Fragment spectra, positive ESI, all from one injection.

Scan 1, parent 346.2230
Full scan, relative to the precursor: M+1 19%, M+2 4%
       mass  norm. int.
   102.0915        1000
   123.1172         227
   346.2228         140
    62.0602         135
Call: Ion C17H32NO6+, likely [M+H]+ of C17H31NO6; structure open. RT 91 s. Energy setting: 30.
Structure candidates for C17H31NO6 [M+H]+, most likely first: CC1(C)CC(OC(=O)CCC(=O)OCCO)CC(C)(C)N1CCO (in silico) (0.16); CC1(C)CC(OCCOC(=O)CCC(=O)O)CC(C)(C)N1CCO (in silico) (0.05); something else (0.79)
Annotated peaks: 62.0602 C2H8NO+; 102.0915 C5H12NO+; 123.1172 C9H15+; 346.2228 precursor

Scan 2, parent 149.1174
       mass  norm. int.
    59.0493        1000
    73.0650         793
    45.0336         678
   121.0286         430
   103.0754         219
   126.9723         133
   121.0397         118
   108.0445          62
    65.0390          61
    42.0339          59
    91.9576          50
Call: Ion C7H17O3+, likely [M+H]+ of C7H16O3; structure open. Class: Organooxygen compounds. RT 234 s. Energy setting: 30.
Structure candidates for C7H16O3 [M+H]+, most likely first: 1-ethoxy-2-(2-methoxyethoxy)ethane, CCOCCOCCOC (0.46); something else (0.54)
Annotated peaks: 45.0336 C2H5O+; 59.0493 C3H7O+; 65.0390 C5H5+; 73.0650 C4H9O+; 103.0754 C5H11O2+

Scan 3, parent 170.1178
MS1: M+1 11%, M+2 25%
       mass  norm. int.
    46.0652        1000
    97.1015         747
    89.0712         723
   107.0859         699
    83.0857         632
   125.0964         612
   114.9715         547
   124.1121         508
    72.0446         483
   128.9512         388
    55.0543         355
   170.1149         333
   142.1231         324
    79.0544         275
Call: Ion formula C9H16NO2+; adduct and structure open. RT 234 s. Energy setting: 30.
Annotated peaks: 46.0652 C2H8N+; 55.0543 C4H7+; 72.0446 C3H6NO+; 79.0544 C6H7+; 83.0857 C6H11+; 97.1015 C7H13+; 107.0859 C8H11+; 124.1121 C8H14N+; 125.0964 C8H13O+; 142.1231 C8H16NO+

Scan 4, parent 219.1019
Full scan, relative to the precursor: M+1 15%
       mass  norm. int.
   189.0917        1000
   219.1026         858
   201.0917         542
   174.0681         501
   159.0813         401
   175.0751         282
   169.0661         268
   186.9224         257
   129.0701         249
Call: Ion formula C13H15O3+; adduct and structure open. RT 242 s. Energy setting: 30.
Annotated peaks: 129.0701 C10H9+; 159.0813 C11H11O+; 174.0681 C11H10O2+•; 175.0751 C11H11O2+; 189.0917 C12H13O2+; 201.0917 C13H13O2+; 219.1026 precursor

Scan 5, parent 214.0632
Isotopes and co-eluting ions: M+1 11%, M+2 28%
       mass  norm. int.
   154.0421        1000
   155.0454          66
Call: Ion C10H13ClNO2+, likely [M+H]+ of C10H12ClNO2; structure open. RT 227 s. Energy setting: 30.
Annotated peaks: 154.0421 C8H9ClN+

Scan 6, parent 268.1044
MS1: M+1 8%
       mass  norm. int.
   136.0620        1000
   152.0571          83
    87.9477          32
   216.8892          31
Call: Ion formula C10H14N5O4+; adduct and structure open. RT 68 s. Energy setting: 30.
Structure candidates for C10H13N5O4 [M+H]+, most likely first: 2-(hydroxymethyl)-5-(2-imino-1H-purin-9-yl)oxolane-3,4-diol, N=c1nc2c(c[nH]1)ncn2C1OC(CO)C(O)C1O (0.10); 2-(6-aminopurin-9-yl)oxane-3,4,5-triol, Nc1ncnc2c1ncn2C1OCC(O)C(O)C1O (0.04); Adenosine, Nc1ncnc2c1ncn2C1OC(CO)C(O)C1O (0.04); something else (0.82)
Annotated peaks: 136.0620 C5H6N5+; 152.0571 C5H6N5O+

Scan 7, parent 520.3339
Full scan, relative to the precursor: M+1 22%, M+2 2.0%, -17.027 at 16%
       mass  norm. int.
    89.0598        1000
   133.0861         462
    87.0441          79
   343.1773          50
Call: undecaethylene glycol, OCCOCCOCCOCCOCCOCCOCCOCCOCCOCCOCCO; C22H46O12, [M+NH4]+. No standard was run. Class: Organooxygen compounds. RT 232 s. Energy setting: 30.
Structure candidates for C22H46O12 [M+NH4]+, most likely first: undecaethylene glycol, OCCOCCOCCOCCOCCOCCOCCOCCOCCOCCOCCO (0.95); something else (0.05)
Annotated peaks: 87.0441 C4H7O2+; 89.0598 C4H9O2+ (piece *CCOCCO); 133.0861 C6H13O3+ (piece *CCOCCOCCO)

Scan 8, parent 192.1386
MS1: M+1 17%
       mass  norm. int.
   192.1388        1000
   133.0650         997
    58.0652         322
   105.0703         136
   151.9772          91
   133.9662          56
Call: Ion formula C12H18NO+; adduct and structure open. RT 54 s. Energy setting: 30.
Structure candidates for C12H18NO [M]+, most likely first: (4-acetylphenyl)methyl-trimethylazanium, CC(=O)c1ccc(C[N+](C)(C)C)cc1 (0.30); something else (0.70)
Annotated peaks: 58.0652 C3H8N+; 105.0703 C8H9+; 133.0650 C9H9O+; 192.1388 precursor

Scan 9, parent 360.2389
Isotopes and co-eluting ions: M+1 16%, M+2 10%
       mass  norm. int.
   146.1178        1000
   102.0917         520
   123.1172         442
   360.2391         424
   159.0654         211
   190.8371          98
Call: Ion formula C18H34NO6+; adduct and structure open. RT 222 s. Energy setting: 30.
Annotated peaks: 102.0917 C5H12NO+; 123.1172 C9H15+; 146.1178 C7H16NO2+; 159.0654 C7H11O4+; 360.2391 precursor

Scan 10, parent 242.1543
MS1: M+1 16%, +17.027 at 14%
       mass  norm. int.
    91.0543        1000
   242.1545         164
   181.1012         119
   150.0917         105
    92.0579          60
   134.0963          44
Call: Ion formula C16H20NO+; adduct and structure open. Class: Benzene and substituted derivatives. RT 244 s. Energy setting: 30.
Annotated peaks: 91.0543 C7H7+; 134.0963 C9H12N+; 150.0917 C9H12NO+; 181.1012 C14H13+; 242.1545 precursor

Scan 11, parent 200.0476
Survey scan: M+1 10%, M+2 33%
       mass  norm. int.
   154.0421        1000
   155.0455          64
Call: Ion C9H11ClNO2+, likely [M+H]+ of C9H10ClNO2; structure open. RT 129 s. Energy setting: 30.
Structure candidates for C9H10ClNO2 [M+H]+, most likely first: Fenclonine, NC(Cc1ccc(Cl)cc1)C(=O)O (0.25); 3-chloro-phenylalanine, NC(Cc1cccc(Cl)c1)C(=O)O (0.13); 2-Chloro-phenylalanine, NC(Cc1ccccc1Cl)C(=O)O (0.08); something else (0.54)
Annotated peaks: 154.0421 C8H9ClN+

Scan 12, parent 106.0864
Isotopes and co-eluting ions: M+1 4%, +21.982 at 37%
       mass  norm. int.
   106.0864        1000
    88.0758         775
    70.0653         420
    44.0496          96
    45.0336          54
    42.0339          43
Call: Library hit: Diethanolamine; C4H11NO2; [M+H]+; OCCNCCO. (Organic nitrogen compounds > Organonitrogen compounds). RT 44 s. Energy setting: 30.
Annotated peaks: 42.0339 C2H4N+; 44.0496 C2H6N+; 45.0336 C2H5O+; 70.0653 C4H8N+; 88.0758 C4H10NO+; 106.0864 precursor

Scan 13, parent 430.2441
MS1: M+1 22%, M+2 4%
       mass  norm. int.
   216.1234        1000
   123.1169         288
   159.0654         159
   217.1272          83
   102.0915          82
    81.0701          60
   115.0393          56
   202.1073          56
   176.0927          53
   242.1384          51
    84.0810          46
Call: Ion formula C21H36NO8+; adduct and structure open. RT 248 s. Energy setting: 30.
Annotated peaks: 81.0701 C6H9+; 84.0810 C5H10N+; 102.0915 C5H12NO+; 115.0393 C5H7O3+; 123.1169 C9H15+; 159.0654 C7H11O4+; 176.0927 C7H14NO4+; 202.1073 C9H16NO4+; 216.1234 C10H18NO4+; 242.1384 C12H20NO4+

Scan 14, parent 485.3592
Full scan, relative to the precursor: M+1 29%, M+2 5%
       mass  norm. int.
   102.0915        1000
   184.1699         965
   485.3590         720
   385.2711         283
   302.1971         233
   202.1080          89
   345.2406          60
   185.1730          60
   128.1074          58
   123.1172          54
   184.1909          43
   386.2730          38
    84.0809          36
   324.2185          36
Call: Ion formula C26H49N2O6+; adduct and structure open. RT 68 s. Energy setting: 30.
Annotated peaks: 102.0915 C5H12NO+; 123.1172 C9H15+; 128.1074 C7H14NO+; 184.1699 C11H22NO+; 202.1080 C9H16NO4+; 302.1971 C15H28NO5+; 385.2711 C20H37N2O5+; 485.3590 precursor

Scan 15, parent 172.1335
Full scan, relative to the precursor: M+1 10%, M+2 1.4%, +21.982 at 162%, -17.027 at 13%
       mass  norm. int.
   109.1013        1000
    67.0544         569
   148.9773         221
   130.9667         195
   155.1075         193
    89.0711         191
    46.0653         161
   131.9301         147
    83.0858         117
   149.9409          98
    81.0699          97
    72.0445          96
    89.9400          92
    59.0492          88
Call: Ion C9H18NO2+, likely [M+NH4]+ of C9H14O2; structure open. RT 247 s. Energy setting: 30.
Annotated peaks: 59.0492 C3H7O+; 67.0544 C5H7+; 81.0699 C6H9+; 83.0858 C6H11+; 109.1013 C8H13+; 155.1075 C9H15O2+

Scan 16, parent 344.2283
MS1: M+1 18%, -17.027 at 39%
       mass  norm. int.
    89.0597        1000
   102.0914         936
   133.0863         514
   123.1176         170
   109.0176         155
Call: Ion formula C14H34NO8+; adduct and structure open. Class: Organooxygen compounds. RT 201 s. Energy setting: 30.
Annotated peaks: 89.0597 C4H9O2+; 123.1176 C9H15+; 133.0863 C6H13O3+

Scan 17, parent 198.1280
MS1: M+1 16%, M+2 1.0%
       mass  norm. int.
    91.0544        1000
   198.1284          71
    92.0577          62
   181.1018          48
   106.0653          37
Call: Ion formula C14H16N+; adduct and structure open. RT 243 s. Energy setting: 30.
Annotated peaks: 91.0544 C7H7+; 181.1018 C14H13+; 198.1284 precursor

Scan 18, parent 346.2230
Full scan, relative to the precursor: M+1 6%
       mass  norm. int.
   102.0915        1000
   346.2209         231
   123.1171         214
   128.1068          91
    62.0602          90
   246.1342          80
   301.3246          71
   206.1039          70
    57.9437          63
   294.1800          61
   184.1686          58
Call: Ion C17H32NO6+, likely [M+H]+ of C17H31NO6; structure open. RT 54 s. Energy setting: 30.
Structure candidates for C17H31NO6 [M+H]+, most likely first: CC1(C)CC(OC(=O)CCC(=O)OCCO)CC(C)(C)N1CCO (in silico) (0.16); CC1(C)CC(OCCOC(=O)CCC(=O)O)CC(C)(C)N1CCO (in silico) (0.05); something else (0.79)
Annotated peaks: 62.0602 C2H8NO+; 102.0915 C5H12NO+; 123.1171 C9H15+; 128.1068 C7H14NO+; 246.1342 C11H20NO5+; 346.2209 precursor

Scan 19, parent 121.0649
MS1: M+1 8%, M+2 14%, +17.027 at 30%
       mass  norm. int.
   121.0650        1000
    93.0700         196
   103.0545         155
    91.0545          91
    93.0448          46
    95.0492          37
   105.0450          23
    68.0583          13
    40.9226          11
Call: Ion formula C8H9O+; adduct and structure open. RT 68 s. Energy setting: 30.
Annotated peaks: 91.0545 C7H7+; 93.0700 C7H9+; 95.0492 C6H7O+; 103.0545 C8H7+; 121.0650 precursor

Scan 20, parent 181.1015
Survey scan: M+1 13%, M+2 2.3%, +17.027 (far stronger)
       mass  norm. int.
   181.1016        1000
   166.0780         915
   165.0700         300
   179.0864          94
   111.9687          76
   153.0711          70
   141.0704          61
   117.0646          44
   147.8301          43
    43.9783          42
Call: Ion formula C14H13+; adduct and structure open. RT 244 s. Energy setting: 30.
Annotated peaks: 141.0704 C11H9+; 153.0711 C12H9+; 165.0700 C13H9+; 166.0780 C13H10+•; 181.1016 precursor

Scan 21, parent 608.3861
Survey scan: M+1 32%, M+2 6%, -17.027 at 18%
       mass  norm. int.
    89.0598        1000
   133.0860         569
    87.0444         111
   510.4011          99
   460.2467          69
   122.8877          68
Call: HO-PEG13-OH, OCCOCCOCCOCCOCCOCCOCCOCCOCCOCCOCCOCCOCCO; C26H54O14, [M+NH4]+. No standard was run. Class: Organooxygen compounds. RT 239 s. Energy setting: 30.
Structure candidates for C26H54O14 [M+NH4]+, most likely first: HO-PEG13-OH, OCCOCCOCCOCCOCCOCCOCCOCCOCCOCCOCCOCCOCCO (0.95); something else (0.05)
Annotated peaks: 87.0444 C4H7O2+; 89.0598 C4H9O2+ (piece *CCOCCO); 133.0860 C6H13O3+ (piece *CCOCCOCCO)

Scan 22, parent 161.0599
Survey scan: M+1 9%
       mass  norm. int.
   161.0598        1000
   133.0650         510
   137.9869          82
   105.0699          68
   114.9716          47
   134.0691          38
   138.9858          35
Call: Ion formula C10H9O2+; adduct and structure open. RT 210 s. Energy setting: 30.
Annotated peaks: 105.0699 C8H9+; 133.0650 C9H9O+; 161.0598 precursor

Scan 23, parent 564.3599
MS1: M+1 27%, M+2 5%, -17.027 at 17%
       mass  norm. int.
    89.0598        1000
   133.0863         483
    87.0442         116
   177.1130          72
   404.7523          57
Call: dodecaethylene glycol, OCCOCCOCCOCCOCCOCCOCCOCCOCCOCCOCCOCCO; C24H50O13, [M+NH4]+. No standard was run. Class: Organooxygen compounds. RT 236 s. Energy setting: 30.
Structure candidates for C24H50O13 [M+NH4]+, most likely first: dodecaethylene glycol, OCCOCCOCCOCCOCCOCCOCCOCCOCCOCCOCCOCCO (0.97); something else (0.03)
Annotated peaks: 87.0442 C4H7O2+; 89.0598 C4H9O2+ (piece *CCOCCO); 133.0863 C6H13O3+ (piece *CCOCCOCCO); 177.1130 C8H17O4+ (piece *CCOCCOCCOCCO)

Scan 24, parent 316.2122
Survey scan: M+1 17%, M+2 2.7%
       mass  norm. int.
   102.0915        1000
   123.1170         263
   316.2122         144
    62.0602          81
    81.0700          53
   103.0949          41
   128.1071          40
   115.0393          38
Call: Ion C16H30NO5+, likely [M+H]+ of C16H29NO5; structure open. Class: Fatty Acyls. RT 204 s. Energy setting: 30.
Structure candidates for C16H29NO5 [M+H]+, most likely first: COC(=O)CCC(=O)OCCN1C(C)(C)CC(O)CC1(C)C (0.11); CC1(C)CC(OC(=O)CCCC(=O)O)CC(C)(C)N1CCO (in silico) (0.03); COC(=O)CCC(=O)OC1CC(C)(C)N(CCO)C(C)(C)C1 (in silico) (0.03); something else (0.83)
Annotated peaks: 62.0602 C2H8NO+; 81.0700 C6H9+; 102.0915 C5H12NO+; 123.1170 C9H15+; 128.1071 C7H14NO+; 316.2122 precursor

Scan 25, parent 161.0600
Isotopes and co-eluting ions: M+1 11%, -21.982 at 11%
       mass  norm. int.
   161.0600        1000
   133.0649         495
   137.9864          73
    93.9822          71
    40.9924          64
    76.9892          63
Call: Ion formula C10H9O2+; adduct and structure open. RT 233 s. Energy setting: 30.
Annotated peaks: 133.0649 C9H9O+; 161.0600 precursor

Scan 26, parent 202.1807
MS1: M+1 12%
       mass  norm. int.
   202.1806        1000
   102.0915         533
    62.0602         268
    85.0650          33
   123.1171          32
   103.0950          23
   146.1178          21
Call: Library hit: 4-Hydroxy-1-(2-hydroxyethyl)-2,2,6,6-tetramethylpiperidine; C11H23NO2; [M+H]+; CC1(C)CC(O)CC(C)(C)N1CCO. RT 51 s. Energy setting: 30.
Annotated peaks: 62.0602 C2H8NO+; 85.0650 C5H9O+; 102.0915 C5H12NO+; 123.1171 C9H15+; 146.1178 C7H16NO2+; 202.1806 precursor

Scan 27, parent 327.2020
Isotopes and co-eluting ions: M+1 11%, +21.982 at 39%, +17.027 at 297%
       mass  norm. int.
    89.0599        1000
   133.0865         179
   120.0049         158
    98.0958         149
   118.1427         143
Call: heptaethylene glycol, OCCOCCOCCOCCOCCOCCOCCO; C14H30O8, [M+H]+. No standard was run. RT 203 s. Energy setting: 30.
Structure candidates for C14H30O8 [M+H]+, most likely first: heptaethylene glycol, OCCOCCOCCOCCOCCOCCOCCO (0.98); something else (0.02)
Annotated peaks: 89.0599 C4H9O2+ (piece *CCOCCO); 133.0865 C6H13O3+ (piece *CCOCCOCCO)

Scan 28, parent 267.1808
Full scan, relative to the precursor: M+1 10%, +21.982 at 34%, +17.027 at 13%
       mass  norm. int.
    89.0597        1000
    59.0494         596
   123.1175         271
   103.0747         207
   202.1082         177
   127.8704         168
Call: Ion C12H27O6+, likely [M+H]+ of C12H26O6; structure open. RT 222 s. Energy setting: 30.
Structure candidates for C12H26O6 [M+H]+, most likely first: CC(O)COCCOCCOCCOCC(C)O (0.08); CC(CO)OCCOCCOCCOC(C)CO (0.05); OCCCOCCOCCOCCOCCCO (0.05); CC(CO)OCC(C)OCCOCCOCCO (in silico) (0.04); CC(O)COC(C)COCCOCCOCCO (in silico) (0.03); something else (0.75)
Annotated peaks: 59.0494 C3H7O+; 89.0597 C4H9O2+; 103.0747 C5H11O2+; 123.1175 C9H15+

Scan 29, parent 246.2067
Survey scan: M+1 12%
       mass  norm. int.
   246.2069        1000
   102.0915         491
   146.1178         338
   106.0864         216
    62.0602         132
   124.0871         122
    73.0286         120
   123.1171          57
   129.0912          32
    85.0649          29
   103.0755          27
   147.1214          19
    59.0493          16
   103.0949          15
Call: Ion C13H28NO3+, likely [M+H]+ of C13H27NO3; structure open. RT 51 s. Energy setting: 30.
Structure candidates for C13H27NO3 [M+H]+, most likely first: CC1(C)CC(O)CC(C)(C)N1CCOCCO (in silico) (0.18); CC1(C)CC(OCCO)CC(C)(C)N1CCO (0.05); CC(C)(O)CON1C(C)(C)CC(O)CC1(C)C (0.03); something else (0.74)
Annotated peaks: 62.0602 C2H8NO+; 73.0286 C3H5O2+; 85.0649 C5H9O+; 102.0915 C5H12NO+; 103.0755 C5H11O2+; 106.0864 C4H12NO2+; 123.1171 C9H15+; 129.0912 C7H13O2+; 146.1178 C7H16NO2+; 246.2069 precursor

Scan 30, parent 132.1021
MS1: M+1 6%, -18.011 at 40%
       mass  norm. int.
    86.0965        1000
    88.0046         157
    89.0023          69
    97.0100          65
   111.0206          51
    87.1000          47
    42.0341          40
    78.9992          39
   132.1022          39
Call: Ion C6H14NO2+, likely [M+H]+ of C6H13NO2; structure open. Class: Carboxylic acids and derivatives. RT 251 s. Energy setting: 30.
Structure candidates for C6H13NO2 [M+H]+, most likely first: Leucine, CC(C)CC(N)C(=O)O (0.13); Isoleucine, CCC(C)C(N)C(=O)O (0.06); Norleucine, CCCCC(N)C(=O)O (0.04); something else (0.77)
Annotated peaks: 42.0341 C2H4N+; 86.0965 C5H12N+; 132.1022 precursor

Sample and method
Source: Staphylococcus xylosus
MS platform: Thermo Orbitrap Exploris 120
Treatment: psychrophilic isolate inoculated, 6.5 C for 10 days
Group: psychrophile
Method: positive ion mode
Strain: isolate E63
Material: sterilized milk culture
This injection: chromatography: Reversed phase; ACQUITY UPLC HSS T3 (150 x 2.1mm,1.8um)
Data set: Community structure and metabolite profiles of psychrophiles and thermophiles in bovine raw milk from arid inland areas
